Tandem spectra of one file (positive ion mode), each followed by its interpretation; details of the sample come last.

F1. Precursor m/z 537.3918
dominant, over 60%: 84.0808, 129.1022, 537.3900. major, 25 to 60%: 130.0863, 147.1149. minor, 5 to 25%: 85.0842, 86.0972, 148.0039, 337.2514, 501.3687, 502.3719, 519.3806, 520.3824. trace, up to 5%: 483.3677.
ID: Fragments: 501.3687 C30H49N2O4+, 130.0863 C6H12NO2+, 129.1022 C6H13N2O+, 84.0808 C5H10N+. Ion C30H53N2O6+, likely [M+H]+ of C30H52N2O6; structure open. Confidence 0.98. RT = 3.2 min.
Chance of each structure for C30H52N2O6 [M+H]+: Lys-bMCA, CC(CCC(=O)NC(CCCCN)C(=O)O)C1CCC2C3C(O)C(O)C4CC(O)CCC4(C)C3CCC12C (in silico), p=7%; Lys-CA, CC(CCC(=O)NC(CCCCN)C(=O)O)C1CCC2C3C(O)CC4CC(O)CCC4(C)C3CC(O)C12C, p=5%; other, p=88%

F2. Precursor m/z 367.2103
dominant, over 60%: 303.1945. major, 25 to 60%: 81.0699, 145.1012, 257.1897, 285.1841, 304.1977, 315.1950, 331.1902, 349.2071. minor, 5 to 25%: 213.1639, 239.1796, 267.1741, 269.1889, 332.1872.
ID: Fragments: 331.1902 C20H27O4+, 303.1945 C19H27O3+, 285.1841 C19H25O2+. The ion is C20H31O6+. Confidence 1.00. RT = 3.2 min

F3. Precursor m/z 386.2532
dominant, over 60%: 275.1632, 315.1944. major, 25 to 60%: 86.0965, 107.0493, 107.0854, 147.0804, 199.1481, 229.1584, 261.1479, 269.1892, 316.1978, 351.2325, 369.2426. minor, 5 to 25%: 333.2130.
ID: The ion is C20H36NO6+. Confidence 0.98. RT = 3.2 min

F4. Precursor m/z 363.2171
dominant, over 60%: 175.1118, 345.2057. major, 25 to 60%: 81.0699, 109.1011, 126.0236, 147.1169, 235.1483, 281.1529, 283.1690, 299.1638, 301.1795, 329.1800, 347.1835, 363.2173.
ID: Fragments: 345.2057 C21H29O4+, 299.1638 C19H23O3+, 175.1118 C12H15O+. The ion is C21H31O5+. Confidence 0.99. RT = 3.2 min

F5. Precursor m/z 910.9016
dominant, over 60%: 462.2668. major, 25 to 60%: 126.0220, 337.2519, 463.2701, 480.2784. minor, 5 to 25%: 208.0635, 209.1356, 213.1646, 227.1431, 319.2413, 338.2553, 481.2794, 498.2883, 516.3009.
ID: Unassigned. RT = 3.2 min

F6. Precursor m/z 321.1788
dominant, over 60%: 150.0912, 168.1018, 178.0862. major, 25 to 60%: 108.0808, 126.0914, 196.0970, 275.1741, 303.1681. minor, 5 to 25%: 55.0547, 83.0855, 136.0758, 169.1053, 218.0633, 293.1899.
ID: Peaks explained: 275.1741 C16H23N2O2+, 178.0862 C10H12NO2+, 168.1018 C9H14NO2+, 150.0912 C9H12NO+, 126.0914 C7H12NO+, 108.0808 C7H10N+. Ion C17H25N2O4+, likely [M+H]+ of C17H24N2O4; structure open. Confidence 0.91. RT = 3.2 min

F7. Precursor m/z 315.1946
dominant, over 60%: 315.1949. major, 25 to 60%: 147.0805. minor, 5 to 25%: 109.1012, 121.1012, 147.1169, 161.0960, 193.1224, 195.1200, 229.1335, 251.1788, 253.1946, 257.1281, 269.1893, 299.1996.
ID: Fragments: 269.1893 C19H25O+, 147.0805 C10H11O+. The ion is C20H27O3+. Class: Prenol lipids. Confidence 1.00. RT = 3.3 min

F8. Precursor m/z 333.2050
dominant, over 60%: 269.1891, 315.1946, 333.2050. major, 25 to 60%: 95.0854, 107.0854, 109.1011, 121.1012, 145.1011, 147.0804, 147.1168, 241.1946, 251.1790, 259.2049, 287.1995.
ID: Main product ions: 315.1946 C20H27O3+, 269.1891 C19H25O+. Ion C20H29O4+, likely [M+H]+ of C20H28O4; structure open. Confidence 0.92. RT = 3.3 min

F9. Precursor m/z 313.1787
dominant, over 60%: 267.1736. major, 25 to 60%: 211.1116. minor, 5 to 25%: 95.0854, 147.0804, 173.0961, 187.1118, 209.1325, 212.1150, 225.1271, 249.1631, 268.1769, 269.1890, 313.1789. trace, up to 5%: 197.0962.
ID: Peaks explained: 267.1736 C19H23O+, 211.1116 C15H15O+, 173.0961 C12H13O+. The ion is C20H25O3+. Confidence 1.00. RT = 3.3 min

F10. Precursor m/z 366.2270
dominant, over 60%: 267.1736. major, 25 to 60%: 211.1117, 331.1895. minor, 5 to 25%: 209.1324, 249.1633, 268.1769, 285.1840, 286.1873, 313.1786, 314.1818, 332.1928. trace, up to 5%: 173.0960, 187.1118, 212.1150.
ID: Ion C20H32NO5+, likely [M+NH4]+ of C20H28O5; structure open. Confidence 0.95. RT = 3.3 min

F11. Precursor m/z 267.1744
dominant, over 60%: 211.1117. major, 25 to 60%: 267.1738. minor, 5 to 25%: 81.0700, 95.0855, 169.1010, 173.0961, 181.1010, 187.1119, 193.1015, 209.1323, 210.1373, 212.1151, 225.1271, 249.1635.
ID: Fragments: 211.1117 C15H15O+, 209.1323 C16H17+. The ion is C19H23O+. Confidence 0.99. RT = 3.4 min

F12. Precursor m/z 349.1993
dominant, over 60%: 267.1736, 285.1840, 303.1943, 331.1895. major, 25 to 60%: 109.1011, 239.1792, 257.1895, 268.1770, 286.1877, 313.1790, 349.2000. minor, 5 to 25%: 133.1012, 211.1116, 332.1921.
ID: Fragment formulas: 331.1895 C20H27O4+, 303.1943 C19H27O3+, 285.1840 C19H25O2+, 267.1736 C19H23O+, 257.1895 C18H25O+, 109.1011 C8H13+. Ion C20H29O5+, likely [M+H]+ of C20H28O5; structure open. Class: Prenol lipids. Confidence 0.98. RT = 3.4 min

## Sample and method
Sample origin: Mus musculus
Instrument: Q-Exactive
Preparation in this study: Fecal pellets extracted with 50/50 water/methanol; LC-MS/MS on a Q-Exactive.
Latitude and longitude as deposited: 32.84 N, 117.26 W
Treatment: room air control
Cage: 8
Dose: 6 weeks
Extract: 50/50 water/methanol
Medium: high-fat diet
Time: collection 8
Genotype: LDLR knockout
Setting: On counter
Material: feces
Project: Mouse Fecal Metabolites
Repository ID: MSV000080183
